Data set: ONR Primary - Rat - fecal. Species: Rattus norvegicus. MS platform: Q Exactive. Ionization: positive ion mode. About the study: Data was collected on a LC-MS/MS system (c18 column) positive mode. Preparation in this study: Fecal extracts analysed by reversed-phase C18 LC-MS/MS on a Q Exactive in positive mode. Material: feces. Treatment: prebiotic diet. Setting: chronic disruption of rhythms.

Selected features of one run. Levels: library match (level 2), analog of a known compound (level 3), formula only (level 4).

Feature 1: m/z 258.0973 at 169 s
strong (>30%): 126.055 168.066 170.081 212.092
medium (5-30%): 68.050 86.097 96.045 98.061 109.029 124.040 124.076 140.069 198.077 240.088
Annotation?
The ion is C11H16NO6+. (p = 0.99).
Fragment ions: 68.050 C4H6N+; 86.097 C5H12N+; 96.045 C5H6NO+; 98.061 C5H8NO+; 109.029 C6H5O2+; 124.040 C6H6NO2+; 124.076 C7H10NO+; 126.055 C6H8NO2+; 168.066 C8H10NO3+ (loss of C3H6O3); 170.081 C8H12NO3+ (loss of C3H4O3); 198.077 C9H12NO4+ (loss of C2H4O2); 212.092 C10H14NO4+ (loss of CH2O2); 240.088 C11H14NO5+ (loss of H2O)

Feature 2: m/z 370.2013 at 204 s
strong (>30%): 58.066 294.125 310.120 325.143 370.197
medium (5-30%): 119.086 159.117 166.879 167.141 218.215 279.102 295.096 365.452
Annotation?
The ion is C22H28NO4+. Class: 6,6a-secoaporphines. (p = 1.00).
Candidates, with the chance of each: 0.07 COc1cc2ccc3c(CCN(C)C)cc(OC)c(OC)c3c2cc1OC as [M+H]+; 0.06 N-Methylglaucine, COc1cc2c(cc1OC)-c1c(OC)c(OC)cc3c1C(C2)[N+](C)(C)CC3 as [M]+; 0.04 O,O'-Dimethylmagnoflorine, COc1ccc2c(c1OC)-c1c(OC)c(OC)cc3c1C(C2)[N+](C)(C)CC3 as [M]+; 0.83 other
Fragment ions: 58.066 C3H8N+; 119.086 C9H11+; 159.117 C12H15+; 294.125 C19H18O3+•; 310.120 C19H18O4+•; 325.143 C20H21O4+ (loss of C2H7N)

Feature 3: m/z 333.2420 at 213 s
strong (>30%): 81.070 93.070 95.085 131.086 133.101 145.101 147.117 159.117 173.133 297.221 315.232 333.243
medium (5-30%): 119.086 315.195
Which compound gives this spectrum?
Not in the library, but it fragments like 9-acetyl-17-hydroxy-10,14-dimethyl-20-oxahexacyclo[11.9.0.0<2,10>.0<4,9>.0<14, 19>.0<19,21>]docosane (CC(=O)C12CCCCC1CC1C3CC4OC45CC(O)CCC5(C)C3CCC12C) offset by -54.0470 = -C4H6. (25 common, 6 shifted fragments) Likely C21H32O3, observed as [M+H]+. The scaffold is a hypothesis.
Fragment ions: 81.070 C6H9+; 93.070 C7H9+; 95.085 C7H11+; 119.086 C9H11+; 131.086 C10H11+; 133.101 C10H13+; 145.101 C11H13+; 147.117 C11H15+; 159.117 C12H15+; 173.133 C13H17+; 297.221 C21H29O+ (loss of 2 H2O); 315.232 C21H31O2+ (loss of H2O); 333.243 precursor

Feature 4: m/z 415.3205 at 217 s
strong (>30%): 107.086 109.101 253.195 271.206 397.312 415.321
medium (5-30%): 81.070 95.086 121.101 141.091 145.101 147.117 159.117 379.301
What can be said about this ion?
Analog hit: 7-Oxocholesterol | CC(C)CCCC(C)C1CCC2C3C(=O)C=C4CC(O)CCC4(C)C3CCC12C | [M+H]+ | delta +13.9793 | +O -H2. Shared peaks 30, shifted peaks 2. Formula C27H42O3, [M+H]+. The formula is firmer than the structure.
Fragment ions: 81.070 C6H9+; 95.086 C7H11+; 107.086 C8H11+; 109.101 C8H13+; 121.101 C9H13+; 145.101 C11H13+; 147.117 C11H15+; 159.117 C12H15+; 253.195 C19H25+; 271.206 C19H27O+; 379.301 C27H39O+ (loss of 2 H2O); 397.312 C27H41O2+ (loss of H2O); 415.321 precursor

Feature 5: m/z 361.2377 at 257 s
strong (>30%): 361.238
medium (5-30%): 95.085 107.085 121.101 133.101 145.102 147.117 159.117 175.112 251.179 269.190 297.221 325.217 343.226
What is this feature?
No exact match. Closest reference: a known compound, CC1(C(=O)O)CCCC2(C)C1CCC13CC(CCC21)C1(CO)OC31 ([M+H-H2O]+ 317.2111), shifted by +44.0262 (+C2H4O). (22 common, 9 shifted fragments) Ion formula C22H33O4+. Treat the relationship as a lead only.
Fragment ions: 95.085 C7H11+; 107.085 C8H11+; 121.101 C9H13+; 133.101 C10H13+; 145.102 C11H13+; 147.117 C11H15+; 159.117 C12H15+; 175.112 C12H15O+; 269.190 C19H25O+ (loss of C3H8O3); 297.221 C21H29O+ (loss of CH2O2 + H2O); 325.217 C22H29O2+ (loss of 2 H2O); 343.226 C22H31O3+ (loss of H2O); 361.238 precursor

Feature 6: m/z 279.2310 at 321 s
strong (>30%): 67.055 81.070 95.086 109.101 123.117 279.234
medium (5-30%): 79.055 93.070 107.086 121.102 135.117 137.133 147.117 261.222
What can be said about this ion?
FA 18:2;O, C18H32O3, [M+H-H2O]+ (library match). Class: fatty acid.
Fragment ions: 67.055 C5H7+; 79.055 C6H7+; 81.070 C6H9+; 93.070 C7H9+; 95.086 C7H11+; 107.086 C8H11+; 109.101 C8H13+; 121.102 C9H13+; 123.117 C9H15+; 135.117 C10H15+; 137.133 C10H17+; 147.117 C11H15+; 261.222 C18H29O+ (loss of H2O); 279.234 precursor

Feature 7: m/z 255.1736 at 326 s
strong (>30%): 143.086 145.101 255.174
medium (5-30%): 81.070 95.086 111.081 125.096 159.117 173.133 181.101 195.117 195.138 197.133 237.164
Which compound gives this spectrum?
Tentative composition C18H23O+. (p = 0.50).
Fragment ions: 81.070 C6H9+; 95.086 C7H11+; 111.081 C7H11O+; 125.096 C8H13O+; 143.086 C11H11+; 145.101 C11H13+; 159.117 C12H15+ (loss of C6H8O); 173.133 C13H17+ (loss of C5H6O); 181.101 C14H13+ (loss of C4H10O); 195.117 C15H15+ (loss of C3H8O); 197.133 C15H17+ (loss of C3H6O); 237.164 C18H21+ (loss of H2O); 255.174 precursor

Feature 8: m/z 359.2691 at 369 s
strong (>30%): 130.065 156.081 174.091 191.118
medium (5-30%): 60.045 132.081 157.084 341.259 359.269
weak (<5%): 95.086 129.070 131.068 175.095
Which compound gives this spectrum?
C22H35N2O2+; most likely C22H34N2O2 as [M+H]+. No structure assigned. Class: Indoles and derivatives. (p = 0.98).
Candidates for C22H34N2O2 [M+H]+, with the chance of each: 0.21 CCCCCCCCCCC(=O)NC(CO)Cc1c[nH]c2ccccc12 (in silico); 0.79 other
Fragment ions: 60.045 C2H6NO+; 95.086 C7H11+; 129.070 C10H9+; 130.065 C9H8N+; 132.081 C9H10N+; 156.081 C11H10N+; 174.091 C11H12NO+; 191.118 C11H15N2O+; 341.259 C22H33N2O+ (loss of H2O); 359.269 precursor

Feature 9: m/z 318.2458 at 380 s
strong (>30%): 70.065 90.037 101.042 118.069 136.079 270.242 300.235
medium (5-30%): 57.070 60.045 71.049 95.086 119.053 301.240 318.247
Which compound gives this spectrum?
C17H36NO2S+; most likely C17H35NO2S as [M+H]+. No structure assigned. (p = 1.00).
Candidates for C17H35NO2S [M+H]+, with the chance of each: 0.23 N-(1-hydroxy-4-methylsulfanylbutan-2-yl)dodecanamide, CCCCCCCCCCCC(=O)NC(CO)CCSC; 0.77 other
Fragment ions: 57.070 C4H9+; 60.045 C2H6NO+; 70.065 C4H8N+; 71.049 C4H7O+; 90.037 C3H8NS+; 95.086 C7H11+; 101.042 C5H9S+; 118.069 C5H12NS+; 119.053 C5H11OS+; 136.079 C5H14NOS+; 270.242 C16H32NO2+ (loss of CH4S); 300.235 C17H34NOS+ (loss of H2O); 318.247 precursor

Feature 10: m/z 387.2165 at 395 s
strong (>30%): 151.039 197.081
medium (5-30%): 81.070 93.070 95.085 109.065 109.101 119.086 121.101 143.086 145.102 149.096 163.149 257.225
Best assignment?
The ion is C23H31O5+. (p = 0.96).
Fragment ions: 81.070 C6H9+; 93.070 C7H9+; 95.085 C7H11+; 109.065 C7H9O+; 109.101 C8H13+; 119.086 C9H11+; 121.101 C9H13+; 143.086 C11H11+; 145.102 C11H13+; 149.096 C10H13O+; 151.039 C8H7O3+; 163.149 C12H19+; 197.081 C10H13O4+; 257.225 C19H29+

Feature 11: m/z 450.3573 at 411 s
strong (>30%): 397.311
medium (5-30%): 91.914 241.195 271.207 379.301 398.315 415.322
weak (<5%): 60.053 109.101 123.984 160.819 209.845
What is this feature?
C27H48NO4+; most likely C27H44O4 as [M+NH4]+. No structure assigned. Class: Steroids and steroid derivatives. (p = 0.97).
Candidates for C27H44O4 [M+NH4]+, with the chance of each: 0.24 3beta,7alpha-Dihydroxy-5-cholestenoate, CC(CCCC(C)C1CCC2C3C(O)C=C4CC(O)CCC4(C)C3CCC12C)C(=O)O; 0.05 CC12CCC3C(C(CCCCCCCC(=O)O)CC4CC(=O)CCC43C)C1CCC2O; 0.71 other
Fragment ions: 109.101 C8H13+; 241.195 C18H25+; 379.301 C27H39O+ (loss of H9NO3); 397.311 C27H41O2+ (loss of 2 H2O + NH3); 415.322 C27H43O3+ (loss of H2O + NH3)

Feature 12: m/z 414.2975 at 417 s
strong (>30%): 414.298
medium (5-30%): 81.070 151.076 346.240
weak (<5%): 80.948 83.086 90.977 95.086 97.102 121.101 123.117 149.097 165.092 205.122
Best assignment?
C24H41NNaO3+; most likely C24H41NO3 as [M+Na]+. No structure assigned. Class: Benzene and substituted derivatives. This ion alone may not settle the call. (p = 0.92).
Fragment ions: 81.070 C6H9+; 83.086 C6H11+; 95.086 C7H11+; 97.102 C7H13+; 121.101 C9H13+; 123.117 C9H15+; 149.097 C10H13O+; 151.076 C9H11O2+; 165.092 C10H13O2+; 205.122 C13H17O2+; 414.298 precursor

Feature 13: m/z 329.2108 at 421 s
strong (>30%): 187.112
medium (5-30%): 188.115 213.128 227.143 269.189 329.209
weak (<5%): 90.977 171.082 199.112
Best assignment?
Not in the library, but it fragments like 1,4a-dimethyl-9-oxo-7-propan-2-yl-3,4,10,10a-tetrahydro-2H-phenanthrene-1-carboxylic acid (CC(C)c1ccc2c(c1)C(=O)CC1C(C)(C(=O)O)CCCC21C) offset by +14.0157 = +CH2. 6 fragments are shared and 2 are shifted. Formula C21H28O3, [M+H]+. Reads as one more CH2 (methylated form or homolog). The link is tentative.
Fragment ions: 187.112 C13H15O+; 199.112 C14H15O+; 213.128 C15H17O+; 227.143 C16H19O+; 269.189 C19H25O+ (loss of C2H4O2); 329.209 precursor
